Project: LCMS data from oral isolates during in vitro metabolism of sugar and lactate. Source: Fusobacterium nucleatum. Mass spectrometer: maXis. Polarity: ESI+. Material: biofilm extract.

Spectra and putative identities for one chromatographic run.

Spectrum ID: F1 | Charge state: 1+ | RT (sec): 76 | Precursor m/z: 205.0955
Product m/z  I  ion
98.975  9.4
103.055  11.5
115.053  19.3  C9H7+
116.055  9.1
117.060  10.6
118.064  44.9  C8H8N+
130.061  11.4
131.069  9.9
132.079  31.7  C9H10N+
142.063  9.1  C10H8N+
142.122  10.7
143.070  22.8
143.991  8.6
144.080  40.5  C10H10N+
145.085  9.6
146.059  100.0  C9H8NO+
147.062  11.2
158.965  11.5
159.091  37.7  C10H11N2+
160.053  9.9
160.095  9.8
161.065  9.1
164.965  9.3
170.058  20.5  C11H8NO+
176.968  10.2
185.051  10.4
188.072  96.9  C11H10NO2+
189.070  9.1
-> Formula C11H12N2O2, ion [M+H]+. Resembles Tryptophan ([nH]1cc(CC(N)C(=O)O)c2ccccc12) but not peak for peak; possibly an isomer.

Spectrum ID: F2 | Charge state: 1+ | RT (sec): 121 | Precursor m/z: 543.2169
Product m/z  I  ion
283.105  100.0
284.108  15.7
299.070  8.7
317.081  14.3
318.082  4.2
335.093  9.3
336.093  5.0
345.075  9.2
363.085  18.1
364.076  4.2  C18H15NNaO6+
-> Composition C28H32N4NaO6+; not identified further. Likely class: Carboxylic acids and derivatives.

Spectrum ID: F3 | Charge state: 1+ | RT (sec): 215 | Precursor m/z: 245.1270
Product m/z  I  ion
98.059  3.1  C5H8NO+
103.054  3.6  C8H7+
120.080  23.0  C8H10N+
121.084  3.7
125.069  2.1
126.043  2.0
126.080  1.7
131.048  1.9  C9H7O+
148.075  3.3  C9H10NO+
153.065  11.5  C7H9N2O2+
154.073  37.1
155.075  1.9
162.127  2.1  C11H16N+
170.092  1.5
172.111  9.2  C12H14N+
173.115  3.4
200.105  2.0  C13H14NO+
217.133  8.9  C13H17N2O+
218.134  1.7
228.101  1.5  C14H14NO2+
245.128  100.0  C14H17N2O2+ precursor
-> Composition C14H17N2O2+; not identified further.

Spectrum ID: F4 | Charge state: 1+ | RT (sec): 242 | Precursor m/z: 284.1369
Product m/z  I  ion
130.064  100.0  C9H8N+
131.068  9.9
132.078  4.8  C4H10N3O2+
153.067  5.2  C7H9N2O2+
159.089  8.8  C10H11N2+
170.062  8.3  C11H8NO+
171.065  6.3
188.011  4.1
239.965  4.3
284.138  40.7  C16H18N3O2+ precursor
-> [M+H]+ of C16H17N3O2: cyclo(L-Trp-L-Pro), O=C1NC(Cc2c[nH]c3ccccc23)C(=O)N2CCCC12, or an isomer much like it.
Candidates for C16H17N3O2 [M+H]+, with the chance of each: cyclo(L-Trp-L-Pro), O=C1NC(Cc2c[nH]c3ccccc23)C(=O)N2CCCC12 (0.91) | other (0.09)

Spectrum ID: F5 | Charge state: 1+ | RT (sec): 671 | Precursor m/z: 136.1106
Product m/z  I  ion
92.063  9.8
105.075  10.8
106.068  9.1
119.069  7.1
120.080  15.7  C8H10N+
121.089  43.7
122.092  7.0
134.097  22.3
136.112  100.0  C9H14N+ precursor
-> Composition C9H14N+; not identified further.

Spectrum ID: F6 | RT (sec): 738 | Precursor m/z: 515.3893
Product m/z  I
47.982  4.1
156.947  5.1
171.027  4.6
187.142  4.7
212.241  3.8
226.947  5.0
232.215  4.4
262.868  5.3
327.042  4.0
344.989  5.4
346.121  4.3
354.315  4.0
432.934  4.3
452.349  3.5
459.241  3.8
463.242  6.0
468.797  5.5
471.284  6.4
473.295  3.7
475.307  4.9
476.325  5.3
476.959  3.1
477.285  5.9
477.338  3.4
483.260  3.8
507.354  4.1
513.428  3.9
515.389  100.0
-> No annotation.

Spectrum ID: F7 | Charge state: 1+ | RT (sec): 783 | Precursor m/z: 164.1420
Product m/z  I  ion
60.025  3.9
116.059  2.9
120.079  8.0  C8H10N+
133.092  4.4
133.972  5.1
134.097  29.7  C9H12N+
135.103  28.5
136.092  4.5
136.107  5.0
146.079  3.5
146.096  4.2
147.106  3.5
148.111  5.8  C10H14N+
149.120  19.3
150.121  3.7
150.834  1.8
164.143  100.0  C11H18N+ precursor
-> Ion C11H18N+, likely [M+H]+ of C11H17N; structure open.

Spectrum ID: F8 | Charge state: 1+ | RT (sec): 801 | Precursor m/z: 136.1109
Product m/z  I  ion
103.050  3.1
106.065  10.5  C7H8N+
120.080  26.3  C8H10N+
121.088  58.1
122.091  7.6
134.095  12.7
136.112  100.0  C9H14N+ precursor
-> Composition C9H14N+; not identified further.

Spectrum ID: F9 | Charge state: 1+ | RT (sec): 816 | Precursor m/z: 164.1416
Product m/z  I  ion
106.067  2.1
107.074  2.2
118.064  2.2
120.080  5.4  C8H10N+
121.084  2.5
131.076  2.4
134.095  22.4  C9H12N+
135.104  27.6
136.107  8.9
147.090  4.3
148.110  6.6  C10H14N+
148.182  1.2
149.120  15.2
150.120  5.1
151.059  2.1
162.112  4.2
164.142  100.0  C11H18N+ precursor
-> Ion C11H18N+, likely [M+H]+ of C11H17N; structure open.

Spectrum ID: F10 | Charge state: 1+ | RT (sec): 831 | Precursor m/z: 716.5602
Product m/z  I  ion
109.027  5.0  C6H5O2+
109.100  9.3  C8H13+
150.127  11.4  C10H16N+
247.239  4.9  C18H31+
252.270  26.8  C17H34N+
252.878  5.5
253.275  5.2
264.269  100.0  C18H34N+
265.272  24.4
266.273  6.8
272.253  7.8
282.273  10.9
367.247  5.5
511.915  6.3
518.493  18.9  C34H64NO2+
520.505  6.2
536.502  33.9  C34H66NO3+
537.502  14.0  C38H65O+
538.506  6.3
564.464  5.0
566.381  5.6
575.521  5.1
577.516  6.4
698.552  63.6  C40H77NO6P+
699.560  20.4
714.490  10.2
714.618  5.1
714.650  6.0
-> Tentative composition C40H79NO7P+.

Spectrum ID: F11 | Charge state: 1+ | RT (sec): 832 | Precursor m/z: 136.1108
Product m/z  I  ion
91.053  1.4  C7H7+
106.063  1.8  C7H8N+
109.083  1.4
115.047  1.6
118.065  2.7
120.081  14.1  C8H10N+
121.088  34.3
122.091  4.1
134.095  7.3
136.112  100.0  C9H14N+ precursor
-> Composition C9H14N+; not identified further.
